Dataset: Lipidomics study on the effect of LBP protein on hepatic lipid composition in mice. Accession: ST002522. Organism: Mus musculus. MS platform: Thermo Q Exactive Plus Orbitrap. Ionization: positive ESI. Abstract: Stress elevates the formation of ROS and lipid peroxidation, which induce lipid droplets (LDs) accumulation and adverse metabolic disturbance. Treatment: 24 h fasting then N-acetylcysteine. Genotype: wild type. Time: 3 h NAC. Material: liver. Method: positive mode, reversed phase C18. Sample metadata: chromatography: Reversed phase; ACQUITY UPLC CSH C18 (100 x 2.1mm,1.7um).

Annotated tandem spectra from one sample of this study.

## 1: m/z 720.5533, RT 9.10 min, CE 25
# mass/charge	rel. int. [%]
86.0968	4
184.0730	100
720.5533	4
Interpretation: The ion is C39H79NO8P+. Likely class: Glycerophospholipids.
Fragment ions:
  m/z 720.5533 C39H79NO8P+ precursor
  m/z 184.0730 C5H15NO4P+

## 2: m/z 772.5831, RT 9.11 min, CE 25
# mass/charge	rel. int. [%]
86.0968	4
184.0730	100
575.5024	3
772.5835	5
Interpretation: The ion is C43H83NO8P+. Likely class: Glycerophospholipids.
Fragment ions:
  m/z 772.5835 C43H83NO8P+ precursor
  m/z 184.0730 C5H15NO4P+

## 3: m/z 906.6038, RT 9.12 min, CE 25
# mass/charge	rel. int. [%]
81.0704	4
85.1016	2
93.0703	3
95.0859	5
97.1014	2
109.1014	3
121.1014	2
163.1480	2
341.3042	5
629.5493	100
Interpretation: PI 38:3, C47H85O13P, [M+NH4]+; phosphatidylinositol by its class-specific fragments.
Fragment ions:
  m/z 629.5493 C41H73O4+
  m/z 341.3042 C21H41O3+
  m/z 95.0859 C7H11+

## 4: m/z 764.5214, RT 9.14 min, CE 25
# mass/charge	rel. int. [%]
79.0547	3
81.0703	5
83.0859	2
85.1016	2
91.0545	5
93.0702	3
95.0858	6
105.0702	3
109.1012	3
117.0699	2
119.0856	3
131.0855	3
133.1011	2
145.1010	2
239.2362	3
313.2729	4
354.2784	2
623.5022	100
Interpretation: Fragments are those of a phosphatidylethanolamine. Mass fits PE 38:6, C43H74NO8P, as [M+H]+. Only the total of carbons and double bonds is known.
Fragment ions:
  m/z 95.0858 C7H11+
  m/z 91.0545 C7H7+
  m/z 81.0703 C6H9+

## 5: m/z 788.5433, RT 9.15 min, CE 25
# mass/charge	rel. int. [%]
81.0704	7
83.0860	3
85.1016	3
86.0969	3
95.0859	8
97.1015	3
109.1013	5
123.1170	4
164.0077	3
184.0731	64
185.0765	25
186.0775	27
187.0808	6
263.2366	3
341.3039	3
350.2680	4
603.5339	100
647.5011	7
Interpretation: Fragments are those of a phosphatidylserine. Mass fits PS 36:2, C42H78NO10P, as [M+H]+.
Fragment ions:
  m/z 647.5011 C36H72O7P+
  m/z 603.5339 C39H71O4+
  m/z 109.1013 C8H13+
  m/z 95.0859 C7H11+
  m/z 81.0704 C6H9+

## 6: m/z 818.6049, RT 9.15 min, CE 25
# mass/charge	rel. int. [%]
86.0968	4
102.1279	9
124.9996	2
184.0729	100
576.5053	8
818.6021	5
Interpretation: Lipid: PC O-40:7 (C48H84NO7P, [M+H]+).
Fragment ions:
  m/z 818.6021 C48H85NO7P+ precursor
  m/z 184.0729 C5H15NO4P+
  m/z 102.1279 C6H16N+
  m/z 86.0968 C5H12N+

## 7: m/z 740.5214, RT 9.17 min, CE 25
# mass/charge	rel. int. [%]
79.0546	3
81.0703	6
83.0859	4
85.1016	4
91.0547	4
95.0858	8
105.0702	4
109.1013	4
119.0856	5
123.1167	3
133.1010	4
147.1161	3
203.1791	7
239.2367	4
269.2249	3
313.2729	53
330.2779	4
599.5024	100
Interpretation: phosphatidylethanolamine; PE 36:4; C41H74NO8P; [M+H]+.
Fragment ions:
  m/z 599.5024 C39H67O4+
  m/z 239.2367 C16H31O+
  m/z 203.1791 C15H23+
  m/z 119.0856 C9H11+
  m/z 109.1013 C8H13+
  m/z 95.0858 C7H11+
  m/z 91.0547 C7H7+
  m/z 81.0703 C6H9+

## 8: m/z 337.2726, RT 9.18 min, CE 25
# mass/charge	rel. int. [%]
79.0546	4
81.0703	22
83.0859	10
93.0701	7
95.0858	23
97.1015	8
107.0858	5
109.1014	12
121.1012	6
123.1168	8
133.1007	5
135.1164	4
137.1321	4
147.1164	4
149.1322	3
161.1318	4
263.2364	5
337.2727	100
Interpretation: The ion is C21H37O3+. May be an in-source fragment.
Fragment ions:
  m/z 337.2727 C21H37O3+ precursor
  m/z 263.2364 C18H31O+ (C3H6O2 lost)
  m/z 149.1322 C11H17+
  m/z 147.1164 C11H15+
  m/z 137.1321 C10H17+
  m/z 135.1164 C10H15+
  m/z 133.1007 C10H13+
  m/z 123.1168 C9H15+
  m/z 121.1012 C9H13+
  m/z 109.1014 C8H13+
  m/z 107.0858 C8H11+
  m/z 97.1015 C7H13+
  m/z 95.0858 C7H11+
  m/z 93.0701 C7H9+
  m/z 83.0859 C6H11+
  m/z 81.0703 C6H9+
  m/z 79.0546 C6H7+

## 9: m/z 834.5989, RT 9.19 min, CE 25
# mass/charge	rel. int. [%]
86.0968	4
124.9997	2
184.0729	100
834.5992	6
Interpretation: Likely formula C48H84NO8P ([M+H]+, ion C48H85NO8P+). Likely class: Glycerophospholipids.
Fragment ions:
  m/z 834.5992 C48H85NO8P+ precursor
  m/z 184.0729 C5H15NO4P+

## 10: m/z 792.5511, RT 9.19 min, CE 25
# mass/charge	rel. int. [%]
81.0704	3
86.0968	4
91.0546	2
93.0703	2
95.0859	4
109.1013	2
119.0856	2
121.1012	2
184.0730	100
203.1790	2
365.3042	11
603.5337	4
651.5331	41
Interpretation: The ion is C43H80NNaO8P+. Likely class: Glycerophospholipids. Another ion of the same compound would help confirm this.
Fragment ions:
  m/z 651.5331 C41H72NaO4+
  m/z 95.0859 C7H11+
  m/z 86.0968 C5H12N+

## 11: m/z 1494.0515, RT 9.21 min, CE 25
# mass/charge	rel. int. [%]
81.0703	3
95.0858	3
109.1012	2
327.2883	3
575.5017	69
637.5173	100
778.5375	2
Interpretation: Not annotated.

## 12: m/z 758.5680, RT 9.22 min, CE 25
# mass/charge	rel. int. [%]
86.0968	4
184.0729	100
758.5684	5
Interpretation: Lipid PC 34:2 (C42H80NO8P, [M+H]+); chains and positions are not fixed.
Fragment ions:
  m/z 758.5684 C42H81NO8P+ precursor
  m/z 184.0729 C5H15NO4P+

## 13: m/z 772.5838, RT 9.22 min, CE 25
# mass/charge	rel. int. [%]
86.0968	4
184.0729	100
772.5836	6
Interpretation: Likely formula C43H82NO8P ([M+H]+, ion C43H83NO8P+). Likely class: Glycerophospholipids.
Fragment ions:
  m/z 772.5836 C43H83NO8P+ precursor
  m/z 184.0729 C5H15NO4P+

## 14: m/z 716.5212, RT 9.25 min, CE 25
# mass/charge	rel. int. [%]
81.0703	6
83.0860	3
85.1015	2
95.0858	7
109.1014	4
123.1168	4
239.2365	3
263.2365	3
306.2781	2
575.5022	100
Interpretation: Fragments are those of a phosphatidylethanolamine. Mass fits PE 34:2, C39H74NO8P, as [M+H]+.
Fragment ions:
  m/z 575.5022 C37H67O4+
  m/z 95.0858 C7H11+
  m/z 81.0703 C6H9+

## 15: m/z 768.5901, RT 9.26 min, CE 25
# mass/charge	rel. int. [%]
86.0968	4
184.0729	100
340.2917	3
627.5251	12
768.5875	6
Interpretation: Level 3: PC O-36:4 | C44H82NO7P | [M+H]+.
Fragment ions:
  m/z 768.5875 C44H83NO7P+ precursor
  m/z 184.0729 C5H15NO4P+

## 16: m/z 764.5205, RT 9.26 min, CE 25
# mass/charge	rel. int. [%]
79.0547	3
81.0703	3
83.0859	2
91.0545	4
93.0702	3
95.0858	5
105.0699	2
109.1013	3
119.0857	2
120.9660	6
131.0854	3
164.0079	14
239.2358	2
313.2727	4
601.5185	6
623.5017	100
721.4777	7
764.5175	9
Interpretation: Likely formula C41H76NO8P ([M+Na]+, ion C41H76NNaO8P+). Likely class: Glycerophospholipids.
Fragment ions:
  m/z 764.5175 C41H76NNaO8P+ precursor
  m/z 721.4777 C39H71NaO8P+ (C2H5N lost)
  m/z 623.5017 C39H68NaO4+
  m/z 164.0079 C2H8NNaO4P+
  m/z 95.0858 C7H11+

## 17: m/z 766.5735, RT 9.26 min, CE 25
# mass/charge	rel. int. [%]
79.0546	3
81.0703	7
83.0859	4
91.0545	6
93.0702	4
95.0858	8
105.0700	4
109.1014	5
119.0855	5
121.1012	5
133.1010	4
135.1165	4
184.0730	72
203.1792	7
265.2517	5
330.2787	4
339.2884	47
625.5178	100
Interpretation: The ion is C44H81NO7P+. Likely class: Glycerophospholipids.
Fragment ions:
  m/z 203.1792 C15H23+
  m/z 184.0730 C5H15NO4P+
  m/z 121.1012 C9H13+
  m/z 119.0855 C9H11+
  m/z 109.1014 C8H13+
  m/z 105.0700 C8H9+
  m/z 95.0858 C7H11+
  m/z 93.0702 C7H9+
  m/z 91.0545 C7H7+
  m/z 81.0703 C6H9+

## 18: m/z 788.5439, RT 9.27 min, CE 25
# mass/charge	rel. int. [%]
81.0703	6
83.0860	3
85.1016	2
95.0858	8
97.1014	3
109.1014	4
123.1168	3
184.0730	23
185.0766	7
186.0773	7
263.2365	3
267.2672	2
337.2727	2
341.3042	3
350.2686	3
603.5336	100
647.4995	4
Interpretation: Level 3: PS 36:2 | C42H78NO10P | [M+H]+.
Fragment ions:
  m/z 603.5336 C39H71O4+
  m/z 109.1014 C8H13+
  m/z 95.0858 C7H11+
  m/z 81.0703 C6H9+

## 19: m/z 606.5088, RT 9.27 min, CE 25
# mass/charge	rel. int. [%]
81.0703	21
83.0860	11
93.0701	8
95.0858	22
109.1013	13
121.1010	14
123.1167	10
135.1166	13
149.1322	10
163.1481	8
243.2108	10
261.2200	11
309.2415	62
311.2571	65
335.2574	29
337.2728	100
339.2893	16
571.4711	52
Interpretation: diacylglycerol; DG 34:4; C37H64O5; [M+NH4]+.
Fragment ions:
  m/z 571.4711 C37H63O4+ (H2O + NH3 lost)
  m/z 339.2893 C21H39O3+
  m/z 335.2574 C21H35O3+
  m/z 243.2108 C18H27+
  m/z 163.1481 C12H19+
  m/z 149.1322 C11H17+
  m/z 135.1166 C10H15+
  m/z 123.1167 C9H15+
  m/z 121.1010 C9H13+
  m/z 109.1013 C8H13+
  m/z 95.0858 C7H11+
  m/z 93.0701 C7H9+
  m/z 83.0860 C6H11+
  m/z 81.0703 C6H9+

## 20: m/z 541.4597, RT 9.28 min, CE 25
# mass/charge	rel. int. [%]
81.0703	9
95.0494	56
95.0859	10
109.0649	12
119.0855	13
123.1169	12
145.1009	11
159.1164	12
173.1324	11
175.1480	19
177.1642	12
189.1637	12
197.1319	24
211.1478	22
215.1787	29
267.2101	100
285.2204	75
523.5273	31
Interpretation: The ion is C36H61O3+.
Fragment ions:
  m/z 267.2101 C20H27+
  m/z 211.1478 C16H19+
  m/z 197.1319 C15H17+
  m/z 189.1637 C14H21+
  m/z 177.1642 C13H21+
  m/z 175.1480 C13H19+
  m/z 173.1324 C13H17+
  m/z 159.1164 C12H15+
  m/z 145.1009 C11H13+
  m/z 123.1169 C9H15+
  m/z 119.0855 C9H11+
  m/z 109.0649 C7H9O+
  m/z 95.0859 C7H11+
  m/z 95.0494 C6H7O+
  m/z 81.0703 C6H9+

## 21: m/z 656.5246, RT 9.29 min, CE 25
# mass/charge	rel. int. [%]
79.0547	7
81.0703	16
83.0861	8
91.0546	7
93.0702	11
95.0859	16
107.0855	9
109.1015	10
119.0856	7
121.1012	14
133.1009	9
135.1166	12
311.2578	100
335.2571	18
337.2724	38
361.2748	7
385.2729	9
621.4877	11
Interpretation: diacylglycerol; DG 38:7; C41H66O5; [M+NH4]+.
Fragment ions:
  m/z 621.4877 C41H65O4+ (H2O + NH3 lost)
  m/z 385.2729 C25H37O3+
  m/z 361.2748 C23H37O3+
  m/z 311.2578 C19H35O3+
  m/z 135.1166 C10H15+
  m/z 133.1009 C10H13+
  m/z 121.1012 C9H13+
  m/z 119.0856 C9H11+
  m/z 109.1015 C8H13+
  m/z 107.0855 C8H11+
  m/z 95.0859 C7H11+
  m/z 93.0702 C7H9+
  m/z 91.0546 C7H7+
  m/z 83.0861 C6H11+
  m/z 81.0703 C6H9+
  m/z 79.0547 C6H7+

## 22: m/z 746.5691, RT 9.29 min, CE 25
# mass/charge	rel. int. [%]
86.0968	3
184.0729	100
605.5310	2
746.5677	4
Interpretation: Likely formula C41H80NO8P ([M+H]+, ion C41H81NO8P+). Likely class: Glycerophospholipids.
Fragment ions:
  m/z 746.5677 C41H81NO8P+ precursor
  m/z 184.0729 C5H15NO4P+

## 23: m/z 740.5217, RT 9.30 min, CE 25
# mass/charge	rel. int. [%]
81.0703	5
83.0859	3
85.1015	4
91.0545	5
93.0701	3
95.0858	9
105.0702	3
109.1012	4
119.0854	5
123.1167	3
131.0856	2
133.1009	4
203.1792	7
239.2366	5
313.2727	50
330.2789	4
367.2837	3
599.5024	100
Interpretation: PE 36:4, C41H74NO8P, [M+H]+; phosphatidylethanolamine by its class-specific fragments.
Fragment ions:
  m/z 599.5024 C39H67O4+
  m/z 239.2366 C16H31O+
  m/z 203.1792 C15H23+
  m/z 119.0854 C9H11+
  m/z 109.1012 C8H13+
  m/z 95.0858 C7H11+
  m/z 91.0545 C7H7+
  m/z 81.0703 C6H9+

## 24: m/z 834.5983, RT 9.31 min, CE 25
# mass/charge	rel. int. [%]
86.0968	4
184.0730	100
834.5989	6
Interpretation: Likely formula C48H84NO8P ([M+H]+, ion C48H85NO8P+). Likely class: Glycerophospholipids.
Fragment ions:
  m/z 834.5989 C48H85NO8P+ precursor
  m/z 184.0730 C5H15NO4P+
  m/z 86.0968 C5H12N+

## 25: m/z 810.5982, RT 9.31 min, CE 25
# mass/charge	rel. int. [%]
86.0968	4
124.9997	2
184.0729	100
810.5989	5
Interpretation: Likely formula C46H84NO8P ([M+H]+, ion C46H85NO8P+). Likely class: Glycerophospholipids.
Fragment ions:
  m/z 810.5989 C46H85NO8P+ precursor
  m/z 184.0729 C5H15NO4P+

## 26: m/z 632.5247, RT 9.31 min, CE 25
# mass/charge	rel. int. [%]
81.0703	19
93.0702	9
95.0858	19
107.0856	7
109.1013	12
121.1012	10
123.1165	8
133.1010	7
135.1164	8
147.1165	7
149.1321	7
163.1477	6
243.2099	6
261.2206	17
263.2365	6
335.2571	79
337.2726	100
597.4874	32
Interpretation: Fragments are those of a diacylglycerol. Mass fits DG 18:2_18:3, C39H66O5, as [M+NH4]+.
Fragment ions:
  m/z 597.4874 C39H65O4+ (H2O + NH3 lost)
  m/z 263.2365 C18H31O+
  m/z 163.1477 C12H19+
  m/z 149.1321 C11H17+
  m/z 147.1165 C11H15+
  m/z 135.1164 C10H15+
  m/z 133.1010 C10H13+
  m/z 123.1165 C9H15+
  m/z 121.1012 C9H13+
  m/z 109.1013 C8H13+
  m/z 107.0856 C8H11+
  m/z 95.0858 C7H11+
  m/z 93.0702 C7H9+
  m/z 81.0703 C6H9+

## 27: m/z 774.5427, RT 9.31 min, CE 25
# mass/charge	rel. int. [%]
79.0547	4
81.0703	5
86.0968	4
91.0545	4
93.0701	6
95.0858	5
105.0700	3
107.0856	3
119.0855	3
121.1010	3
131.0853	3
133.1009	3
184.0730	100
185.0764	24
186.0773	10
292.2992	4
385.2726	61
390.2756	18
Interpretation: The ion is C45H77NO7P+. Likely class: Glycerophospholipids.
Fragment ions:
  m/z 390.2756 C24H38O4+•
  m/z 385.2726 C18H42O6P+
  m/z 292.2992 C20H38N+
  m/z 184.0730 C5H15NO4P+
  m/z 95.0858 C7H11+
  m/z 93.0701 C7H9+
  m/z 91.0545 C7H7+
  m/z 81.0703 C6H9+
  m/z 79.0547 C6H7+

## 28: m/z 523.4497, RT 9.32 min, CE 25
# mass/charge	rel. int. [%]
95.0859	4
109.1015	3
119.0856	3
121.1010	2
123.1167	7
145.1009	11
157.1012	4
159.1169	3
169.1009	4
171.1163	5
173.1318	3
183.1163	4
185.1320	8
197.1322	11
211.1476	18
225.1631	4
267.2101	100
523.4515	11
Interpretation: The ion is C36H59O2+.
Candidates, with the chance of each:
  CCCCCCCCCCCCCCCC(=O)OCC=C(C)C=CC=C(C)C#CC1=C(C)CCCC1(C)C as [M+H]+ (in silico) 0.07
  CCCCCCCCCCCCCCCC(=O)OCC=C(C)C(O)C#CC(C)=CCC1=C(C)CCCC1(C)C as [M+H-H2O]+ 0.03
  none of these 0.90
Fragment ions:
  m/z 523.4515 C36H59O2+ precursor
  m/z 267.2101 C20H27+
  m/z 197.1322 C15H17+
  m/z 185.1320 C14H17+
  m/z 183.1163 C14H15+
  m/z 171.1163 C13H15+
  m/z 145.1009 C11H13+
  m/z 123.1167 C9H15+

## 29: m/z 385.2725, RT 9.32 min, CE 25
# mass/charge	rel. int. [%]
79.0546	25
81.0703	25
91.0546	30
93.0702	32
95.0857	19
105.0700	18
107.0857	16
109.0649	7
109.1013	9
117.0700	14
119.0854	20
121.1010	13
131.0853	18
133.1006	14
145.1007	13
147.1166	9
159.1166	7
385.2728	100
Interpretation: The ion is C25H37O3+.
Fragment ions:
  m/z 385.2728 C25H37O3+ precursor
  m/z 159.1166 C12H15+
  m/z 147.1166 C11H15+
  m/z 145.1007 C11H13+
  m/z 133.1006 C10H13+
  m/z 131.0853 C10H11+
  m/z 121.1010 C9H13+
  m/z 119.0854 C9H11+
  m/z 117.0700 C9H9+
  m/z 109.1013 C8H13+
  m/z 109.0649 C7H9O+
  m/z 107.0857 C8H11+
  m/z 105.0700 C8H9+
  m/z 95.0857 C7H11+
  m/z 93.0702 C7H9+
  m/z 91.0546 C7H7+
  m/z 81.0703 C6H9+
  m/z 79.0546 C6H7+
